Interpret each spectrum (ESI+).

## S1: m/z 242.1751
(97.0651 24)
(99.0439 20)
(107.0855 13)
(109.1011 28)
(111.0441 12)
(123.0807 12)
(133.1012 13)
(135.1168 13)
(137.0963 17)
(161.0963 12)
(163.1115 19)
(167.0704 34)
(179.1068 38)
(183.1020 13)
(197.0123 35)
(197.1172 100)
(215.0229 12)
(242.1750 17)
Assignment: C13H24NO3+; most likely C13H20O3 as [M+NH4]+. No structure assigned. Confidence 0.90. RT 2.2 min.
Annotated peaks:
- 242.1750 precursor
- 197.1172 C11H17O3+ loss of C2H7N
- 183.1020 C10H15O3+ loss of C3H9N
- 179.1068 C11H15O2+ loss of C2H9NO
- 163.1115 C11H15O+ loss of C2H9NO2
- 161.0963 C11H13O+ loss of C2H11NO2
- 137.0963 C9H13O+
- 135.1168 C10H15+
- 133.1012 C10H13+
- 123.0807 C8H11O+
- 111.0441 C6H7O2+
- 109.1011 C8H13+
- 107.0855 C8H11+
- 99.0439 C5H7O2+
- 97.0651 C6H9O+

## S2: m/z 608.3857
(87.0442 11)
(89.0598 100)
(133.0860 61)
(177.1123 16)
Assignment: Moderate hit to HO-PEG13-OH, OCCOCCOCCOCCOCCOCCOCCOCCOCCOCCOCCOCCOCCO; C26H54O14 as [M+NH4]+. The formula is firmer than the structure. RT 2.2 min.
Annotated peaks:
- 177.1123 C8H17O4+
- 133.0860 C6H13O3+
- 89.0598 C4H9O2+
- 87.0442 C4H7O2+

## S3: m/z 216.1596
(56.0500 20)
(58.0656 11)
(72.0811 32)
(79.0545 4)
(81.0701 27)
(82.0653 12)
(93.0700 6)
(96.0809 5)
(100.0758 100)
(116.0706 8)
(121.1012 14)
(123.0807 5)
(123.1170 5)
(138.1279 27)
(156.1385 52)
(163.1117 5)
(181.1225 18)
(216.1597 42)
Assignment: Ion formula C11H22NO3+; adduct and structure open. Confidence 0.99. RT 2.4 min.
Annotated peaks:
- 216.1597 precursor
- 181.1225 C11H17O2+ loss of H2O + NH3
- 163.1117 C11H15O+ loss of 2 H2O + NH3
- 156.1385 C9H18NO+ loss of C2H4O2
- 138.1279 C9H16N+ loss of C2H6O3
- 123.1170 C9H15+ loss of C2H7NO3
- 123.0807 C8H11O+ loss of C3H11NO2
- 121.1012 C9H13+ loss of C2H9NO3
- 116.0706 C5H10NO2+
- 100.0758 C5H10NO+
- 96.0809 C6H10N+
- 93.0700 C7H9+
- 82.0653 C5H8N+
- 81.0701 C6H9+
- 79.0545 C6H7+
- 72.0811 C4H10N+
- 58.0656 C3H8N+
- 56.0500 C3H6N+

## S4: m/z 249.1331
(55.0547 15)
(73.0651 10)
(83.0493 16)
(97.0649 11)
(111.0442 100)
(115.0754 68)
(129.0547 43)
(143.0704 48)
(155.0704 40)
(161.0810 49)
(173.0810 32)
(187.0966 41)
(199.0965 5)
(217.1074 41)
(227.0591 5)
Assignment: C11H21O6+; most likely C11H20O6 as [M+H]+. No structure assigned. Confidence 0.99. RT 2.2 min.
Possible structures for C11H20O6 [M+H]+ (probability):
- 6-O-[2-(2-hydroxyethoxy)ethyl] 1-O-methyl hexanedioate, COC(=O)CCCCC(=O)OCCOCCO (in silico) 13%
- O=C(O)CCCCCC(=O)OCCOCCO (in silico) 4%
- none of these 83%
Annotated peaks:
- 217.1074 C10H17O5+ loss of CH4O
- 199.0965 C10H15O4+ loss of CH6O2
- 187.0966 C9H15O4+ loss of C2H6O2
- 173.0810 C8H13O4+ loss of C3H8O2
- 161.0810 C7H13O4+ loss of C4H8O2
- 155.0704 C8H11O3+ loss of C3H10O3
- 143.0704 C7H11O3+
- 129.0547 C6H9O3+
- 115.0754 C6H11O2+
- 111.0442 C6H7O2+
- 97.0649 C6H9O+
- 83.0493 C5H7O+
- 73.0651 C4H9O+
- 55.0547 C4H7+

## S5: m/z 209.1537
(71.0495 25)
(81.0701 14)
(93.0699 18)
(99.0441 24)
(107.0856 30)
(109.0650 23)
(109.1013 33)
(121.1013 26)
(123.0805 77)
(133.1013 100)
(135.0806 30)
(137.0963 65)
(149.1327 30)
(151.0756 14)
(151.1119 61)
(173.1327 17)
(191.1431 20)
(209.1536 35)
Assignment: Ion formula C13H21O2+; adduct and structure open. Confidence 1.00. RT 2.2 min.
Annotated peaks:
- 209.1536 precursor
- 191.1431 C13H19O+ loss of H2O
- 173.1327 C13H17+ loss of 2 H2O
- 151.1119 C10H15O+ loss of C3H6O
- 151.0756 C9H11O2+ loss of C4H10
- 149.1327 C11H17+ loss of C2H4O2
- 137.0963 C9H13O+ loss of C4H8O
- 135.0806 C9H11O+ loss of C4H10O
- 133.1013 C10H13+ loss of C3H8O2
- 123.0805 C8H11O+ loss of C5H10O
- 121.1013 C9H13+ loss of C4H8O2
- 109.1013 C8H13+
- 109.0650 C7H9O+
- 107.0856 C8H11+
- 99.0441 C5H7O2+
- 93.0699 C7H9+
- 81.0701 C6H9+
- 71.0495 C4H7O+

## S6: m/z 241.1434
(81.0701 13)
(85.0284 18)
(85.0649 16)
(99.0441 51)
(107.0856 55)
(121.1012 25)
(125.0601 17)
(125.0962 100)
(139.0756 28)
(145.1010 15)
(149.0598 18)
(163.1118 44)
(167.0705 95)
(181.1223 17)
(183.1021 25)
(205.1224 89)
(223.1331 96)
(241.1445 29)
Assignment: C13H21O4+; most likely C13H20O4 as [M+H]+. No structure assigned. Confidence 0.81. RT 2.1 min.
Annotated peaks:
- 241.1445 precursor
- 223.1331 C13H19O3+ loss of H2O
- 205.1224 C13H17O2+ loss of 2 H2O
- 183.1021 C10H15O3+ loss of C3H6O
- 181.1223 C11H17O2+ loss of C2H4O2
- 167.0705 C9H11O3+ loss of C4H10O
- 163.1118 C11H15O+ loss of C2H6O3
- 145.1010 C11H13+ loss of C2H8O4
- 139.0756 C8H11O2+
- 125.0962 C8H13O+
- 125.0601 C7H9O2+
- 121.1012 C9H13+
- 107.0856 C8H11+
- 99.0441 C5H7O2+
- 85.0649 C5H9O+
- 85.0284 C4H5O2+
- 81.0701 C6H9+

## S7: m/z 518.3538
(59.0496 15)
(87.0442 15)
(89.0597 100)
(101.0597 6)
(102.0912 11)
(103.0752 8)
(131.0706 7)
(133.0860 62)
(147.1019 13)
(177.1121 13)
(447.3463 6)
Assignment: C23H52NO11+; most likely C23H48O11 as [M+NH4]+. No structure assigned. Class: Organooxygen compounds. Confidence 0.96. RT 2.4 min.
Annotated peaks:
- 177.1121 C8H17O4+
- 147.1019 C7H15O3+
- 133.0860 C6H13O3+
- 131.0706 C6H11O3+
- 103.0752 C5H11O2+
- 101.0597 C5H9O2+
- 89.0597 C4H9O2+
- 87.0442 C4H7O2+
- 59.0496 C3H7O+

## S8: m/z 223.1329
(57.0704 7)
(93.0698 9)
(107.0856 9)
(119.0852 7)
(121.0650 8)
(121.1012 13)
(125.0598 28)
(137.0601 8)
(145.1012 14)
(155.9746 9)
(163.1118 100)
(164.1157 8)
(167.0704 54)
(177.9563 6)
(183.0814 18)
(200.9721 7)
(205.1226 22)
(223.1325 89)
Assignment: Ion formula C13H19O3+; adduct and structure open. Confidence 0.99. Possibly an in-source product of S6. RT 2.2 min.
Annotated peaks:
- 223.1325 precursor
- 205.1226 C13H17O2+ loss of H2O
- 167.0704 C9H11O3+ loss of C4H8
- 163.1118 C11H15O+ loss of C2H4O2
- 145.1012 C11H13+ loss of C2H6O3
- 137.0601 C8H9O2+ loss of C5H10O
- 125.0598 C7H9O2+ loss of C6H10O
- 121.1012 C9H13+
- 121.0650 C8H9O+
- 119.0852 C9H11+
- 107.0856 C8H11+
- 93.0698 C7H9+
- 57.0704 C4H9+

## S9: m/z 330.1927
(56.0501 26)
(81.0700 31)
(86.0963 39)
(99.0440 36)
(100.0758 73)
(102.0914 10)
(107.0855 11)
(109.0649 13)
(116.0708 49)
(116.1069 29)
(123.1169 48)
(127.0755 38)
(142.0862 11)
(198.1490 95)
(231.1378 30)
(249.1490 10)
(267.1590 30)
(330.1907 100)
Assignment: Ion formula C16H28NO6+; adduct and structure open. Confidence 0.99. RT 2.1 min.
Annotated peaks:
- 330.1907 precursor
- 267.1590 C15H23O4+ loss of CH5NO2
- 249.1490 C15H21O3+ loss of CH7NO3
- 231.1378 C15H19O2+ loss of CH9NO4
- 198.1490 C11H20NO2+
- 142.0862 C7H12NO2+
- 127.0755 C7H11O2+
- 123.1169 C9H15+
- 116.1069 C6H14NO+
- 116.0708 C5H10NO2+
- 109.0649 C7H9O+
- 107.0855 C8H11+
- 102.0914 C5H12NO+
- 100.0758 C5H10NO+
- 99.0440 C5H7O2+
- 86.0963 C5H12N+
- 81.0700 C6H9+
- 56.0501 C3H6N+

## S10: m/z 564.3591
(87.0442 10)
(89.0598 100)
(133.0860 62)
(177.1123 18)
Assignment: dodecaethylene glycol, C24H50O13, [M+NH4]+, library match (level 2). SMILES OCCOCCOCCOCCOCCOCCOCCOCCOCCOCCOCCOCCO. (Organooxygen compounds). RT 2.1 min.
Annotated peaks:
- 177.1123 C8H17O4+ (piece *CCOCCOCCOCCO)
- 133.0860 C6H13O3+ (piece *CCOCCOCCO)
- 89.0598 C4H9O2+ (piece *CCOCCO)
- 87.0442 C4H7O2+

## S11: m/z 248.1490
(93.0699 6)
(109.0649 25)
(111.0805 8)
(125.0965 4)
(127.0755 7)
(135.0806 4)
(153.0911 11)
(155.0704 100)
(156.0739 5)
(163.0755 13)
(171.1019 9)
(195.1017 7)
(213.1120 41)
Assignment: C11H22NO5+; most likely C11H18O5 as [M+NH4]+. No structure assigned. Confidence 0.99. RT 2.1 min.
Annotated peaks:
- 213.1120 C11H17O4+ loss of H2O + NH3
- 195.1017 C11H15O3+ loss of 2 H2O + NH3
- 171.1019 C9H15O3+ loss of C2H7NO2
- 163.0755 C10H11O2+ loss of CH11NO3
- 155.0704 C8H11O3+ loss of C3H11NO2
- 153.0911 C9H13O2+ loss of C2H9NO3
- 135.0806 C9H11O+
- 127.0755 C7H11O2+
- 125.0965 C8H13O+
- 111.0805 C7H11O+
- 109.0649 C7H9O+
- 93.0699 C7H9+

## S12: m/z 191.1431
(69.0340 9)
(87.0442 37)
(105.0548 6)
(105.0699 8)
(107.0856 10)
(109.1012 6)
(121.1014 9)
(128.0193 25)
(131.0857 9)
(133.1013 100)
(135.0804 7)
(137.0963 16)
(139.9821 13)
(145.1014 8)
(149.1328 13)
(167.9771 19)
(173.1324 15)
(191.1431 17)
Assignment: Ion formula C13H19O+; adduct and structure open. Confidence 1.00. RT 2.2 min.
Possible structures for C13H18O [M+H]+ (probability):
- 4-(2,6,6-trimethylcyclohex-2-en-1-ylidene)but-3-en-2-one, CC(=O)C=C=C1C(C)=CCCC1(C)C 10%
- 4-(2,4,4-trimethylcyclohexa-1,5-dien-1-yl)but-3-en-2-one, CC(=O)C=CC1=C(C)CC(C)(C)C=C1 4%
- none of these 86%
Annotated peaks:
- 191.1431 precursor
- 173.1324 C13H17+ loss of H2O
- 149.1328 C11H17+ loss of C2H2O
- 145.1014 C11H13+ loss of C2H6O
- 137.0963 C9H13O+ loss of C4H6
- 135.0804 C9H11O+ loss of C4H8
- 133.1013 C10H13+ loss of C3H6O
- 131.0857 C10H11+ loss of C3H8O
- 121.1014 C9H13+ loss of C4H6O
- 109.1012 C8H13+ loss of C5H6O
- 107.0856 C8H11+ loss of C5H8O
- 105.0699 C8H9+ loss of C5H10O
- 69.0340 C4H5O+

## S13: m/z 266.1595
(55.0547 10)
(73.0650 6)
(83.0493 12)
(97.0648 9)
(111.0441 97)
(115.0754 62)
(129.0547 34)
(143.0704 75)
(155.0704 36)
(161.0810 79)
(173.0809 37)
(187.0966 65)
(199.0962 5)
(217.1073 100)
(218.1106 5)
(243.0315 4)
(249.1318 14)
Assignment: C11H24NO6+; most likely C11H20O6 as [M+NH4]+. No structure assigned. Confidence 1.00. RT 2.2 min.
Possible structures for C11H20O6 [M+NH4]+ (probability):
- 6-O-[2-(2-hydroxyethoxy)ethyl] 1-O-methyl hexanedioate, COC(=O)CCCCC(=O)OCCOCCO (in silico) 15%
- O=C(O)CCCCCC(=O)OCCOCCO (in silico) 3%
- none of these 82%
Annotated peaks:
- 217.1073 C10H17O5+ loss of CH7NO
- 199.0962 C10H15O4+ loss of CH9NO2
- 187.0966 C9H15O4+ loss of C2H9NO2
- 173.0809 C8H13O4+ loss of C3H11NO2
- 161.0810 C7H13O4+
- 155.0704 C8H11O3+
- 143.0704 C7H11O3+
- 129.0547 C6H9O3+
- 115.0754 C6H11O2+
- 111.0441 C6H7O2+
- 97.0648 C6H9O+
- 83.0493 C5H7O+
- 73.0650 C4H9O+
- 55.0547 C4H7+

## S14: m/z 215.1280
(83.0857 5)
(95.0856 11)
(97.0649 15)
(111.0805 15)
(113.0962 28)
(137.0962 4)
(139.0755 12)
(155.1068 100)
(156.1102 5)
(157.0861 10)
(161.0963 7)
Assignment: Ion formula C11H19O4+; adduct and structure open. Class: Keto acids and derivatives. Confidence 1.00. RT 2.2 min.
Annotated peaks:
- 161.0963 C11H13O+ loss of 3 H2O
- 157.0861 C8H13O3+ loss of C3H6O
- 155.1068 C9H15O2+ loss of C2H4O2
- 139.0755 C8H11O2+ loss of C3H8O2
- 137.0962 C9H13O+ loss of C2H6O3
- 113.0962 C7H13O+
- 111.0805 C7H11O+
- 97.0649 C6H9O+
- 95.0856 C7H11+
- 83.0857 C6H11+

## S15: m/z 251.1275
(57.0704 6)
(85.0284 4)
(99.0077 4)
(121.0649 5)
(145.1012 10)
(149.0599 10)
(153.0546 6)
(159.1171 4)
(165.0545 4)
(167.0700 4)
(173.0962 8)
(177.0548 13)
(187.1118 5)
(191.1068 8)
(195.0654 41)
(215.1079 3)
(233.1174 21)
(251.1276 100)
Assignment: C14H19O4+; most likely C14H18O4 as [M+H]+. No structure assigned. Confidence 0.92. RT 2.4 min.
Annotated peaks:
- 251.1276 precursor
- 233.1174 C14H17O3+ loss of H2O
- 215.1079 C14H15O2+ loss of 2 H2O
- 195.0654 C10H11O4+ loss of C4H8
- 191.1068 C12H15O2+ loss of C2H4O2
- 187.1118 C13H15O+ loss of CH2O2 + H2O
- 177.0548 C10H9O3+ loss of C4H10O
- 173.0962 C12H13O+ loss of C2H6O3
- 167.0700 C9H11O3+ loss of C5H8O
- 165.0545 C9H9O3+ loss of C5H10O
- 159.1171 C12H15+ loss of C2H4O4
- 153.0546 C8H9O3+ loss of C6H10O
- 149.0599 C9H9O2+
- 145.1012 C11H13+
- 121.0649 C8H9O+
- 99.0077 C4H3O3+
- 85.0284 C4H5O2+
- 57.0704 C4H9+

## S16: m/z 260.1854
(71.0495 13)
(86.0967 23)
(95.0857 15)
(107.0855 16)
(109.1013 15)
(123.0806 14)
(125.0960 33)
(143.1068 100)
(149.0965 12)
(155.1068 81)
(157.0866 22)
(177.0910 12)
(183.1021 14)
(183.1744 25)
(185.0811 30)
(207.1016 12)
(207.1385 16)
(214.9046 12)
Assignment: Ion formula C13H26NO4+; adduct and structure open. Confidence 0.98. RT 2.1 min.
Annotated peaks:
- 207.1385 C13H19O2+ loss of 2 H2O + NH3
- 183.1744 C12H23O+ loss of CH3NO3
- 183.1021 C10H15O3+ loss of C3H11NO
- 157.0866 C8H13O3+
- 155.1068 C9H15O2+
- 149.0965 C10H13O+
- 143.1068 C8H15O2+
- 125.0960 C8H13O+
- 123.0806 C8H11O+
- 109.1013 C8H13+
- 107.0855 C8H11+
- 95.0857 C7H11+
- 71.0495 C4H7O+

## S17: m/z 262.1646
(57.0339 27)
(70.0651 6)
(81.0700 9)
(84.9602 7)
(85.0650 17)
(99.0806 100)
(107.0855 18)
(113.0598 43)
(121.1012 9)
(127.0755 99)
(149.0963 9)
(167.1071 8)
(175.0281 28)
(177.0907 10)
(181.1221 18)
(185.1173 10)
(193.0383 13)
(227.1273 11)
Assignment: C12H24NO5+; most likely C12H20O5 as [M+NH4]+. No structure assigned. Confidence 0.92. RT 2.3 min.
Annotated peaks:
- 227.1273 C12H19O4+ loss of H2O + NH3
- 185.1173 C10H17O3+ loss of C2H7NO2
- 181.1221 C11H17O2+ loss of CH7NO3
- 177.0907 C11H13O2+ loss of CH11NO3
- 167.1071 C10H15O2+ loss of C2H9NO3
- 149.0963 C10H13O+
- 127.0755 C7H11O2+
- 121.1012 C9H13+
- 113.0598 C6H9O2+
- 107.0855 C8H11+
- 99.0806 C6H11O+
- 85.0650 C5H9O+
- 81.0700 C6H9+
- 57.0339 C3H5O+

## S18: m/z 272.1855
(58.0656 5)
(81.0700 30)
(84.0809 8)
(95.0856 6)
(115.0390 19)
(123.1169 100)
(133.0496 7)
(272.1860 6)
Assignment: Ion formula C14H26NO4+; adduct and structure open. Confidence 1.00. RT 2.3 min.
Annotated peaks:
- 272.1860 precursor
- 133.0496 C5H9O4+
- 123.1169 C9H15+
- 115.0390 C5H7O3+
- 95.0856 C7H11+
- 84.0809 C5H10N+
- 81.0700 C6H9+
- 58.0656 C3H8N+

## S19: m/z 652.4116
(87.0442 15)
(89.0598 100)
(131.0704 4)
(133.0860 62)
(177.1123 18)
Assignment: Tentative: HO-PEG14-OH (C28H58O15, [M+NH4]+), OCCOCCOCCOCCOCCOCCOCCOCCOCCOCCOCCOCCOCCOCCO, or a close isomer. RT 2.2 min.
Annotated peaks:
- 177.1123 C8H17O4+
- 133.0860 C6H13O3+
- 131.0704 C6H11O3+
- 89.0598 C4H9O2+
- 87.0442 C4H7O2+

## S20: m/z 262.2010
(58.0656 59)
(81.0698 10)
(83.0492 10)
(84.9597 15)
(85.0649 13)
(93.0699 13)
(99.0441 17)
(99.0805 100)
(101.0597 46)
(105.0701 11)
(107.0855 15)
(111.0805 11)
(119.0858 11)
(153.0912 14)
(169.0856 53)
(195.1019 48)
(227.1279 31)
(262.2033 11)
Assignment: Ion formula C13H28NO4+; adduct and structure open. Another ion of the same compound would help confirm this. Confidence 0.95. RT 2.4 min.
Annotated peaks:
- 262.2033 precursor
- 119.0858 C9H11+
- 111.0805 C7H11O+
- 107.0855 C8H11+
- 105.0701 C8H9+
- 101.0597 C5H9O2+
- 99.0805 C6H11O+
- 99.0441 C5H7O2+
- 93.0699 C7H9+
- 85.0649 C5H9O+
- 83.0492 C5H7O+
- 81.0698 C6H9+
- 58.0656 C3H8N+

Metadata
Source given for the study: environmental samples
MS platform: Q Exactive
Preparation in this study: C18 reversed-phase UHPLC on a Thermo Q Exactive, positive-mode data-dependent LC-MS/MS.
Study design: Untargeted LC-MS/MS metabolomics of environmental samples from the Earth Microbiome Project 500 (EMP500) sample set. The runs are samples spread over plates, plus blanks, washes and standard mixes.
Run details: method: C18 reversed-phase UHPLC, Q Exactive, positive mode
Project: EMP 500 Metabolomics
Keywords: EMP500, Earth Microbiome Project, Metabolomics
